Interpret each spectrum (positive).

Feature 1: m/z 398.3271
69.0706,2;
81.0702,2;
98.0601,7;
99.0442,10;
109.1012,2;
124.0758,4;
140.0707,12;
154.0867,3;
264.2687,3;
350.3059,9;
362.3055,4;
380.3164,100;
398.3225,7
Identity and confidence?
The ion is C23H44NO4+. Retention 6.7 min.
Peaks: 398.3225: precursor; 380.3164: C23H42NO3+ loss of H2O; 362.3055: C23H40NO2+ loss of 2 H2O; 350.3059: C22H40NO2+ loss of CH4O2; 140.0707: C7H10NO2+; 124.0758: C7H10NO+; 99.0442: C5H7O2+; 98.0601: C5H8NO+

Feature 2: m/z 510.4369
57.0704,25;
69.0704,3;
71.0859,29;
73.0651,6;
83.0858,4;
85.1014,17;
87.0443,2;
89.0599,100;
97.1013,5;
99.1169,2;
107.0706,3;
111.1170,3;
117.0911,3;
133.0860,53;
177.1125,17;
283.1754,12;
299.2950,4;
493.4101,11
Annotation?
Ion C27H60NO7+, likely [M+NH4]+ of C27H56O7; structure open. Class: Organooxygen compounds. Retention 6.7 min.
Peaks: 493.4101: C27H57O7+ loss of NH3; 283.1754: C12H27O7+; 97.1013: C7H13+; 85.1014: C6H13+; 83.0858: C6H11+; 73.0651: C4H9O+; 71.0859: C5H11+; 57.0704: C4H9+
Possible structures for C27H56O7 [M+NH4]+ (probability): CCCCCCCCCCCCCCCOCCOCCOCCOCCOCCOCCO: 0.53; other: 0.47

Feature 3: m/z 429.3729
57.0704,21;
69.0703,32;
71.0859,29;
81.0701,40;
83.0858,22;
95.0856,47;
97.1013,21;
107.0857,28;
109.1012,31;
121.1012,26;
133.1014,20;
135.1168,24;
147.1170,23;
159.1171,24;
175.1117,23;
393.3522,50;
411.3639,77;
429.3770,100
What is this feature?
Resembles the [M+H-H2O]+ spectrum of cholestan-6-oxo-3,5-diol (LMST01010126) (CC(C)CCCC(C)C1CCC2C3CC(=O)C4(O)CC(O)CCC4(C)C3CCC12C, m/z 401.3414); the precursor differs by +C2H4. Ion formula C29H49O2+. The scaffold is a hypothesis. Retention 6.7 min.
Peaks: 429.3770: precursor; 411.3639: C29H47O+ loss of H2O; 393.3522: C29H45+ loss of 2 H2O; 175.1117: C12H15O+; 159.1171: C12H15+; 147.1170: C11H15+; 135.1168: C10H15+; 133.1014: C10H13+; 121.1012: C9H13+; 109.1012: C8H13+; 107.0857: C8H11+; 97.1013: C7H13+; 95.0856: C7H11+; 83.0858: C6H11+; 81.0701: C6H9+; 71.0859: C5H11+; 69.0703: C5H9+; 57.0704: C4H9+

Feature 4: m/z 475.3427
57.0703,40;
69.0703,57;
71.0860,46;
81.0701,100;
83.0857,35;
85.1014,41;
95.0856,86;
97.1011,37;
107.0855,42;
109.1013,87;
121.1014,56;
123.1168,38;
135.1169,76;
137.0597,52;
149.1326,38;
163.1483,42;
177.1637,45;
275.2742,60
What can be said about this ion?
Tentative composition C29H47O5+. Another ion of the same compound would help confirm this. Retention 6.7 min.
Peaks: 275.2742: C20H35+; 177.1637: C13H21+; 163.1483: C12H19+; 149.1326: C11H17+; 137.0597: C8H9O2+; 135.1169: C10H15+; 123.1168: C9H15+; 121.1014: C9H13+; 109.1013: C8H13+; 107.0855: C8H11+; 97.1011: C7H13+; 95.0856: C7H11+; 85.1014: C6H13+; 83.0857: C6H11+; 81.0701: C6H9+; 71.0860: C5H11+; 69.0703: C5H9+; 57.0703: C4H9+

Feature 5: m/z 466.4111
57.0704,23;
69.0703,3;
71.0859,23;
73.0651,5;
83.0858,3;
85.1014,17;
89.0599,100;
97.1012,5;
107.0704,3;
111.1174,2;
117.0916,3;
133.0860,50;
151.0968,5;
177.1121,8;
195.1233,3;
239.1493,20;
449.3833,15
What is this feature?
Ion C25H56NO6+, likely [M+NH4]+ of C25H52O6; structure open. Retention 6.7 min.
Peaks: 449.3833: C25H53O6+ loss of NH3; 239.1493: C10H23O6+; 151.0968: C6H15O4+; 97.1012: C7H13+; 85.1014: C6H13+; 73.0651: C4H9O+; 71.0859: C5H11+; 57.0704: C4H9+
Possible structures for C25H52O6 [M+NH4]+ (probability): CCCCCCCCCCCCCCCOCCOCCOCCOCCOCCO: 0.30; other: 0.70

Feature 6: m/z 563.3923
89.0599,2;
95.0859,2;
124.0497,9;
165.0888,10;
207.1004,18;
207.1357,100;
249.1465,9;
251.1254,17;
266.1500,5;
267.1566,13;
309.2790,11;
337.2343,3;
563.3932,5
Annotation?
No confident match or formula. Retention 6.7 min.

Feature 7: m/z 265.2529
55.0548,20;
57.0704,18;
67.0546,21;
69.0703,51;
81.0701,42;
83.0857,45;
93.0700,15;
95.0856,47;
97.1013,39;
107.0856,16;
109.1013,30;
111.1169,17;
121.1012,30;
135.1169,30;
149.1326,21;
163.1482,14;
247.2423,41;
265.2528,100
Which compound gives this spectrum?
The ion is C18H33O+. Retention 6.8 min.
Peaks: 265.2528: precursor; 247.2423: C18H31+ loss of H2O; 163.1482: C12H19+ loss of C6H14O; 149.1326: C11H17+ loss of C7H16O; 135.1169: C10H15+ loss of C8H18O; 121.1012: C9H13+ loss of C9H20O; 111.1169: C8H15+ loss of C10H18O; 109.1013: C8H13+ loss of C10H20O; 107.0856: C8H11+ loss of C10H22O; 97.1013: C7H13+ loss of C11H20O; 95.0856: C7H11+ loss of C11H22O; 93.0700: C7H9+ loss of C11H24O; 83.0857: C6H11+ loss of C12H22O; 81.0701: C6H9+ loss of C12H24O; 69.0703: C5H9+ loss of C13H24O; 67.0546: C5H7+ loss of C13H26O; 57.0704: C4H9+; 55.0548: C4H7+

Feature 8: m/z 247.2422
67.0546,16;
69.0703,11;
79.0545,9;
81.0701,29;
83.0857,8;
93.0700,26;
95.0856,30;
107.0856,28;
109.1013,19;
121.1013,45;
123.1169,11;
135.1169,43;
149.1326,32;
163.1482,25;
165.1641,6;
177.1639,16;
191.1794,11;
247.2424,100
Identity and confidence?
The ion is C18H31+. Possibly an in-source product of scan 7. Retention 6.8 min.
Peaks: 247.2424: precursor; 191.1794: C14H23+ loss of C4H8; 177.1639: C13H21+ loss of C5H10; 165.1641: C12H21+ loss of C6H10; 163.1482: C12H19+ loss of C6H12; 149.1326: C11H17+ loss of C7H14; 135.1169: C10H15+ loss of C8H16; 123.1169: C9H15+ loss of C9H16; 121.1013: C9H13+ loss of C9H18; 109.1013: C8H13+ loss of C10H18; 107.0856: C8H11+ loss of C10H20; 95.0856: C7H11+ loss of C11H20; 93.0700: C7H9+ loss of C11H22; 83.0857: C6H11+ loss of C12H20; 81.0701: C6H9+ loss of C12H22; 79.0545: C6H7+ loss of C12H24; 69.0703: C5H9+ loss of C13H22; 67.0546: C5H7+ loss of C13H24

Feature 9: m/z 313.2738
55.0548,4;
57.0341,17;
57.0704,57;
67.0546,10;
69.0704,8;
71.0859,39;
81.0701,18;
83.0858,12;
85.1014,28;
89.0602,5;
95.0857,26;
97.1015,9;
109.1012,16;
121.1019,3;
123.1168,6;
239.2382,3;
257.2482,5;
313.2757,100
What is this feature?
The ion is C19H37O3+. Retention 6.8 min.
Peaks: 313.2757: precursor; 257.2482: C16H33O2+ loss of C3H4O; 239.2382: C16H31O+ loss of C3H6O2; 123.1168: C9H15+ loss of C10H22O3; 121.1019: C9H13+ loss of C10H24O3; 109.1012: C8H13+; 97.1015: C7H13+; 95.0857: C7H11+; 85.1014: C6H13+; 83.0858: C6H11+; 81.0701: C6H9+; 71.0859: C5H11+; 69.0704: C5H9+; 67.0546: C5H7+; 57.0704: C4H9+; 57.0341: C3H5O+; 55.0548: C4H7+

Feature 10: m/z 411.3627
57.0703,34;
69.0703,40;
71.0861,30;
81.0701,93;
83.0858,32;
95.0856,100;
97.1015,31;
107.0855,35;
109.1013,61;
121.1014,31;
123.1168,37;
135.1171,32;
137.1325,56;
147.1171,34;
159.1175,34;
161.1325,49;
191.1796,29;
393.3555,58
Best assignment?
Not annotated. Retention 6.8 min.

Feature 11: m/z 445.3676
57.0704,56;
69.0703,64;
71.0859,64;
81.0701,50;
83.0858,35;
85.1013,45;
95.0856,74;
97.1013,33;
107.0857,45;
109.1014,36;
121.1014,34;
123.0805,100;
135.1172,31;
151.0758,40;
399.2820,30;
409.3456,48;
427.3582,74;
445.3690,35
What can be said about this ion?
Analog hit: cholestan-6-oxo-3,5-diol (LMST01010126) | CC(C)CCCC(C)C1CCC2C3CC(=O)C4(O)CC(O)CCC4(C)C3CCC12C | [M+H-H2O]+ | delta +44.0262 | +C2H4O. Ion formula C29H49O3+. Treat the relationship as a lead only. Retention 6.8 min.
Peaks: 445.3690: precursor; 427.3582: C29H47O2+ loss of H2O; 409.3456: C29H45O+ loss of 2 H2O; 135.1172: C10H15+; 121.1014: C9H13+; 109.1014: C8H13+; 107.0857: C8H11+; 97.1013: C7H13+; 95.0856: C7H11+; 83.0858: C6H11+; 81.0701: C6H9+; 71.0859: C5H11+; 69.0703: C5H9+; 57.0704: C4H9+

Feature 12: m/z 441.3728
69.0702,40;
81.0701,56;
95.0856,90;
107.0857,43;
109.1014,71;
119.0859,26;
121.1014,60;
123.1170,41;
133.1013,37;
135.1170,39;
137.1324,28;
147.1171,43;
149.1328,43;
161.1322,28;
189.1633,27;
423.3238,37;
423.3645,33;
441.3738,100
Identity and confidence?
The ion is C30H49O2+. Retention 6.8 min.
Peaks: 441.3738: precursor; 189.1633: C14H21+; 161.1322: C12H17+; 149.1328: C11H17+; 147.1171: C11H15+; 137.1324: C10H17+; 135.1170: C10H15+; 133.1013: C10H13+; 123.1170: C9H15+; 121.1014: C9H13+; 119.0859: C9H11+; 109.1014: C8H13+; 107.0857: C8H11+; 95.0856: C7H11+; 81.0701: C6H9+; 69.0702: C5H9+
Possible structures for C30H48O2 [M+H]+ (probability): allobetulone, CC1(C)CCC23CCC4(C)C(CCC5C6(C)CCC(=O)C(C)(C)C6CCC54C)C2C1OC3: 0.08; Betulinaldehyde, C=C(C)C1CCC2(C=O)CCC3(C)C(CCC4C5(C)CCC(O)C(C)(C)C5CCC43C)C12: 0.04; CC1(C)CCC23CCC4(C)C(CCC5C6(C)C(=O)CCC(C)(C)C6CCC54C)C2C1OC3: 0.04; C=C(C=O)C1CCC2(C)CCC3(C)C(CCC4C5(C)CCC(O)C(C)(C)C5CCC43C)C12: 0.03; other: 0.81

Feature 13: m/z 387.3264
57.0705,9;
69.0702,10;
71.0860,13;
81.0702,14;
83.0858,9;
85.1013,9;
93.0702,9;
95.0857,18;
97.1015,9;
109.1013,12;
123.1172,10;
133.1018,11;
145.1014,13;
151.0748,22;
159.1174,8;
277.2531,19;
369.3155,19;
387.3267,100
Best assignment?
The ion is C26H43O2+. Retention 6.8 min.
Peaks: 387.3267: precursor; 369.3155: C26H41O+ loss of H2O; 277.2531: C19H33O+ loss of C7H10O; 159.1174: C12H15+; 151.0748: C9H11O2+; 145.1014: C11H13+; 133.1018: C10H13+; 123.1172: C9H15+; 109.1013: C8H13+; 97.1015: C7H13+; 95.0857: C7H11+; 93.0702: C7H9+; 85.1013: C6H13+; 83.0858: C6H11+; 81.0702: C6H9+; 71.0860: C5H11+; 69.0702: C5H9+; 57.0705: C4H9+

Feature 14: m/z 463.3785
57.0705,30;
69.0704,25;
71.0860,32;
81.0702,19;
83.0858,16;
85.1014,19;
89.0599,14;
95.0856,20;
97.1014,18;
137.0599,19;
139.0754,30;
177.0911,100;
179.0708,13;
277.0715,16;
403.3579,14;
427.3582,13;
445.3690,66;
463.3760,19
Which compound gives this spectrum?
The ion is C29H51O4+. Retention 6.9 min.
Peaks: 463.3760: precursor; 445.3690: C29H49O3+ loss of H2O; 427.3582: C29H47O2+ loss of 2 H2O; 403.3579: C27H47O2+ loss of C2H4O2; 179.0708: C10H11O3+; 177.0911: C11H13O2+; 139.0754: C8H11O2+; 137.0599: C8H9O2+; 97.1014: C7H13+; 95.0856: C7H11+; 85.1014: C6H13+; 83.0858: C6H11+; 81.0702: C6H9+; 71.0860: C5H11+; 69.0704: C5H9+; 57.0705: C4H9+

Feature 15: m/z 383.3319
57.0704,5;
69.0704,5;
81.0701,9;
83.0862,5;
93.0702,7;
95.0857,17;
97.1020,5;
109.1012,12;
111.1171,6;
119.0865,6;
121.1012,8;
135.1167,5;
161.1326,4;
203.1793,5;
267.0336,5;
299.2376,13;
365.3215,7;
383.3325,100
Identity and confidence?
Tentative composition C27H43O+. Retention 6.9 min.
Peaks: 383.3325: precursor; 365.3215: C27H41+ loss of H2O; 299.2376: C21H31O+ loss of C6H12; 203.1793: C15H23+ loss of C12H20O; 161.1326: C12H17+; 135.1167: C10H15+; 121.1012: C9H13+; 119.0865: C9H11+; 111.1171: C8H15+; 109.1012: C8H13+; 97.1020: C7H13+; 95.0857: C7H11+; 93.0702: C7H9+; 83.0862: C6H11+; 81.0701: C6H9+; 69.0704: C5H9+; 57.0704: C4H9+

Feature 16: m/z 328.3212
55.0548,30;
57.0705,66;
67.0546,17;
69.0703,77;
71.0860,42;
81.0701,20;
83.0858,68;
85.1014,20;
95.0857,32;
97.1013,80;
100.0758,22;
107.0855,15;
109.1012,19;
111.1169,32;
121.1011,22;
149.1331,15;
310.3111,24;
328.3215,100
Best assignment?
The ion is C20H42NO2+. Class: Fatty Acyls. Retention 6.9 min.
Peaks: 328.3215: precursor; 310.3111: C20H40NO+ loss of H2O; 149.1331: C11H17+ loss of C9H25NO2; 121.1011: C9H13+; 111.1169: C8H15+; 109.1012: C8H13+; 107.0855: C8H11+; 100.0758: C5H10NO+; 97.1013: C7H13+; 95.0857: C7H11+; 85.1014: C6H13+; 83.0858: C6H11+; 81.0701: C6H9+; 71.0860: C5H11+; 69.0703: C5H9+; 67.0546: C5H7+; 57.0705: C4H9+; 55.0548: C4H7+

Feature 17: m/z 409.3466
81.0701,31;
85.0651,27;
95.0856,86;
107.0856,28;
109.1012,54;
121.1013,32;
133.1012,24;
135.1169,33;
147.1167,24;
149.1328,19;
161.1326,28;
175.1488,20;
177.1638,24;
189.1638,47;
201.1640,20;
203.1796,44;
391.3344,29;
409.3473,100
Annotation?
The ion is C29H45O+. Retention 6.9 min.
Peaks: 409.3473: precursor; 203.1796: C15H23+; 201.1640: C15H21+; 189.1638: C14H21+; 177.1638: C13H21+; 175.1488: C13H19+; 161.1326: C12H17+; 149.1328: C11H17+; 147.1167: C11H15+; 135.1169: C10H15+; 133.1012: C10H13+; 121.1013: C9H13+; 109.1012: C8H13+; 107.0856: C8H11+; 95.0856: C7H11+; 85.0651: C5H9O+; 81.0701: C6H9+

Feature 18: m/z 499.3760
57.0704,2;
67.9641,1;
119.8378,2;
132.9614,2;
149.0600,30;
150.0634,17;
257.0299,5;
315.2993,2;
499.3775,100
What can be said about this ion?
The ion is C30H52NaO4+. Another ion of the same compound would help confirm this. Retention 6.9 min.
Peaks: 499.3775: precursor; 149.0600: C9H9O2+; 57.0704: C4H9+

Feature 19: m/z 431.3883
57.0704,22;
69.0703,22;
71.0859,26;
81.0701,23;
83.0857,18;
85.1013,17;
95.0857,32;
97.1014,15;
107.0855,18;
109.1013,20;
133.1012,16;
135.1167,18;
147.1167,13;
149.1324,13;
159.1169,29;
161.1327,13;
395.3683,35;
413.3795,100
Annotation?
Ion C29H51O2+, likely [M+H]+ of C29H50O2; structure open. Retention 7.0 min.
Peaks: 413.3795: C29H49O+ loss of H2O; 395.3683: C29H47+ loss of 2 H2O; 161.1327: C12H17+; 159.1169: C12H15+; 149.1324: C11H17+; 147.1167: C11H15+; 135.1167: C10H15+; 133.1012: C10H13+; 109.1013: C8H13+; 107.0855: C8H11+; 97.1014: C7H13+; 95.0857: C7H11+; 85.1013: C6H13+; 83.0857: C6H11+; 81.0701: C6H9+; 71.0859: C5H11+; 69.0703: C5H9+; 57.0704: C4H9+
Possible structures for C29H50O2 [M+H]+ (probability): Stigmast-4-ene-3,6-diol, CCC(CCC(C)C1CCC2C3CC(O)C4=CC(O)CCC4(C)C3CCC12C)C(C)C: 0.19; CCC(CCC(C)C1CCC2C3CC4OC45CC(O)CCC5(C)C3CCC12C)C(C)C: 0.04; 24-Ethylcholest-14-ene-3,16-diol, CCC(CCC(C)C1C(O)C=C2C3CCC4CC(O)CCC4(C)C3CCC21C)C(C)C: 0.04; other: 0.73

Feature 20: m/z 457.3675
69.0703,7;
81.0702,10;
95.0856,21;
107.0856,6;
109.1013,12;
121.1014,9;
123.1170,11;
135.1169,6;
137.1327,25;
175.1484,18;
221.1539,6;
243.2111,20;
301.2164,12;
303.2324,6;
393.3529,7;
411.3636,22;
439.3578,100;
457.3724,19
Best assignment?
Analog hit: Maslinic acid | CC1(C)CCC2(C(=O)O)CCC3(C)C(=CCC4C5(C)CC(O)C(O)C(C)(C)C5CCC43C)C2C1 | [M+H-H2O]+ | delta +2.0157 | +H2. Ion formula C30H49O3+. The scaffold is a hypothesis. Retention 7.1 min.
Peaks: 457.3724: precursor; 439.3578: C30H47O2+ loss of H2O; 411.3636: C29H47O+ loss of CH2O2; 393.3529: C29H45+ loss of CH2O2 + H2O; 303.2324: C20H31O2+ loss of C10H18O; 301.2164: C20H29O2+ loss of C10H20O; 243.2111: C18H27+; 175.1484: C13H19+; 137.1327: C10H17+; 135.1169: C10H15+; 123.1170: C9H15+; 121.1014: C9H13+; 109.1013: C8H13+; 107.0856: C8H11+; 95.0856: C7H11+; 81.0702: C6H9+

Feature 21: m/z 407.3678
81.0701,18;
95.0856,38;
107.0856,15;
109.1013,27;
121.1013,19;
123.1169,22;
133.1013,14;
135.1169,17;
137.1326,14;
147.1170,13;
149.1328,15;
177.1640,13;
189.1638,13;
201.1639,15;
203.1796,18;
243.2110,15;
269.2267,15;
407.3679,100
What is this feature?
The ion is C30H47+. Retention 7.2 min.
Peaks: 407.3679: precursor; 269.2267: C20H29+ loss of C10H18; 243.2110: C18H27+ loss of C12H20; 203.1796: C15H23+; 201.1639: C15H21+; 189.1638: C14H21+; 177.1640: C13H21+; 149.1328: C11H17+; 147.1170: C11H15+; 137.1326: C10H17+; 135.1169: C10H15+; 133.1013: C10H13+; 123.1169: C9H15+; 121.1013: C9H13+; 109.1013: C8H13+; 107.0856: C8H11+; 95.0856: C7H11+; 81.0701: C6H9+

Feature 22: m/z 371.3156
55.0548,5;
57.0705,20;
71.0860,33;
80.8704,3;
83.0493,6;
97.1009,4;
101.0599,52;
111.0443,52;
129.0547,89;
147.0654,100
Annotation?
Level 2: Di(2-ethylhexyl) adipate | C22H42O4 | [M+H]+ | CCCCC(CC)COC(=O)CCCCC(=O)OCC(CC)CCCC. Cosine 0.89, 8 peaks. Retention 7.2 min.
Peaks: 147.0654: C6H11O4+; 129.0547: C6H9O3+; 111.0443: C6H7O2+; 101.0599: C5H9O2+; 83.0493: C5H7O+; 71.0860: C5H11+; 57.0705: C4H9+ (piece *CCCC); 55.0548: C4H7+

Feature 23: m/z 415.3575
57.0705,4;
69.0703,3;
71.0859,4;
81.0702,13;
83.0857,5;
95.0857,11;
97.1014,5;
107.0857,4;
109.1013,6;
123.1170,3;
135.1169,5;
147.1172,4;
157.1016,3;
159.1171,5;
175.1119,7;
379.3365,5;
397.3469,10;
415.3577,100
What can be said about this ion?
Level 3: related to the [M+H-H2O]+ ion of cholestan-6-oxo-3,5-diol (LMST01010126), CC(C)CCCC(C)C1CCC2C3CC(=O)C4(O)CC(O)CCC4(C)C3CCC12C, with +CH2 (+14.0157 Da). Ion formula C28H47O2+. Reads as one more CH2 (methylated form or homolog). Treat the relationship as a lead only. Retention 7.3 min.
Peaks: 415.3577: precursor; 397.3469: C28H45O+ loss of H2O; 379.3365: C28H43+ loss of 2 H2O; 175.1119: C12H15O+; 159.1171: C12H15+; 157.1016: C12H13+; 147.1172: C11H15+; 135.1169: C10H15+; 123.1170: C9H15+; 109.1013: C8H13+; 107.0857: C8H11+; 97.1014: C7H13+; 95.0857: C7H11+; 83.0857: C6H11+; 81.0702: C6H9+; 71.0859: C5H11+; 69.0703: C5H9+; 57.0705: C4H9+

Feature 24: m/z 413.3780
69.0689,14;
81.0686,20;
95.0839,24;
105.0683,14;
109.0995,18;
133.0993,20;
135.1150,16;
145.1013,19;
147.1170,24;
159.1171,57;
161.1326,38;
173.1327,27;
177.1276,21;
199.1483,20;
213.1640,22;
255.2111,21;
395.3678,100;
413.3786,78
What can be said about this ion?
The ion is C29H49O+. Retention 7.3 min.
Peaks: 413.3786: precursor; 395.3678: C29H47+ loss of H2O; 255.2111: C19H27+ loss of C10H22O; 213.1640: C16H21+; 199.1483: C15H19+; 177.1276: C12H17O+; 173.1327: C13H17+; 161.1326: C12H17+; 159.1171: C12H15+; 147.1170: C11H15+; 145.1013: C11H13+

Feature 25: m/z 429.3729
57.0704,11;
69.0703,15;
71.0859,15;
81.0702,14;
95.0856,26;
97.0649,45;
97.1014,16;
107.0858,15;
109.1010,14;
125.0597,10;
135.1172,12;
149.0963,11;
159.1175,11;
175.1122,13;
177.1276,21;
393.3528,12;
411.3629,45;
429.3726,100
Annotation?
Ion C29H49O2+, likely [M+H]+ of C29H48O2; structure open. Retention 7.3 min.
Peaks: 429.3726: precursor; 411.3629: C29H47O+ loss of H2O; 393.3528: C29H45+ loss of 2 H2O; 177.1276: C12H17O+; 175.1122: C12H15O+; 159.1175: C12H15+; 149.0963: C10H13O+; 135.1172: C10H15+; 125.0597: C7H9O2+; 109.1010: C8H13+; 107.0858: C8H11+; 97.1014: C7H13+; 97.0649: C6H9O+; 95.0856: C7H11+; 81.0702: C6H9+; 71.0859: C5H11+; 69.0703: C5H9+; 57.0704: C4H9+
Possible structures for C29H48O2 [M+H]+ (probability): 6alpha-hydroxystigmast-4-en-3-one, CCC(CCC(C)C1CCC2C3CC(O)C4=CC(=O)CCC4(C)C3CCC12C)C(C)C: 0.30; CCC(CCC(C)C1CCC2C3C(O)C=C4CC(=O)CCC4(C)C3CCC12C)C(C)C (in silico): 0.03; other: 0.67

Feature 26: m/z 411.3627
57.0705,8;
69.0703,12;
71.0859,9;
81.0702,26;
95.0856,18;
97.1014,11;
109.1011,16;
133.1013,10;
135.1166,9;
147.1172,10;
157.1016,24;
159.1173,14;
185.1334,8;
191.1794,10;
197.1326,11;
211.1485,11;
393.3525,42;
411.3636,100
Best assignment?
The ion is C29H47O+. Class: Steroids and steroid derivatives. Retention 7.4 min.
Peaks: 411.3636: precursor; 393.3525: C29H45+ loss of H2O; 211.1485: C16H19+; 197.1326: C15H17+; 191.1794: C14H23+; 185.1334: C14H17+; 159.1173: C12H15+; 157.1016: C12H13+; 147.1172: C11H15+; 135.1166: C10H15+; 133.1013: C10H13+; 109.1011: C8H13+; 97.1014: C7H13+; 95.0856: C7H11+; 81.0702: C6H9+; 71.0859: C5H11+; 69.0703: C5H9+; 57.0705: C4H9+

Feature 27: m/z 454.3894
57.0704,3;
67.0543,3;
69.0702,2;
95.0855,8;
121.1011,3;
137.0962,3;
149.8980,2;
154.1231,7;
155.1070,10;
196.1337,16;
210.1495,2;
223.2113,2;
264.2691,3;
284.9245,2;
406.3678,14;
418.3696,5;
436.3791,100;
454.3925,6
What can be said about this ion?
The ion is C27H52NO4+. Retention 7.4 min.
Peaks: 454.3925: precursor; 436.3791: C27H50NO3+ loss of H2O; 418.3696: C27H48NO2+ loss of 2 H2O; 406.3678: C26H48NO2+ loss of CH4O2; 196.1337: C11H18NO2+; 155.1070: C9H15O2+; 154.1231: C9H16NO+; 95.0855: C7H11+

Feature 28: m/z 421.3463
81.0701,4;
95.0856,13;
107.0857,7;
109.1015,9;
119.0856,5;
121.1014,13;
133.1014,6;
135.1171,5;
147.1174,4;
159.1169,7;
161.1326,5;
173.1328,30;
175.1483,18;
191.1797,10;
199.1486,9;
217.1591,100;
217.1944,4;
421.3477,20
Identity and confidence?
The ion is C30H45O+. Retention 7.5 min.
Peaks: 421.3477: precursor; 217.1944: C16H25+; 217.1591: C15H21O+; 199.1486: C15H19+; 191.1797: C14H23+; 175.1483: C13H19+; 173.1328: C13H17+; 161.1326: C12H17+; 159.1169: C12H15+; 147.1174: C11H15+; 135.1171: C10H15+; 133.1014: C10H13+; 121.1014: C9H13+; 119.0856: C9H11+; 109.1015: C8H13+; 107.0857: C8H11+; 95.0856: C7H11+; 81.0701: C6H9+

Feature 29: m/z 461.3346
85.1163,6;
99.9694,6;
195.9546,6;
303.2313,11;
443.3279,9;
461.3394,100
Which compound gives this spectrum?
No confident match or formula. Retention 7.5 min.

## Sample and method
Sample origin: Homo sapiens
MS platform: Q Exactive
Clinical group: Staphylococcus aureus device infection
Method: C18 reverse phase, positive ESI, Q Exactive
Time: day 2
Extract: methanol-water (4:1)
Treatment: bacteriophage therapy with antibiotics
Material: saliva swab
Data set: Bacteriophage
MassIVE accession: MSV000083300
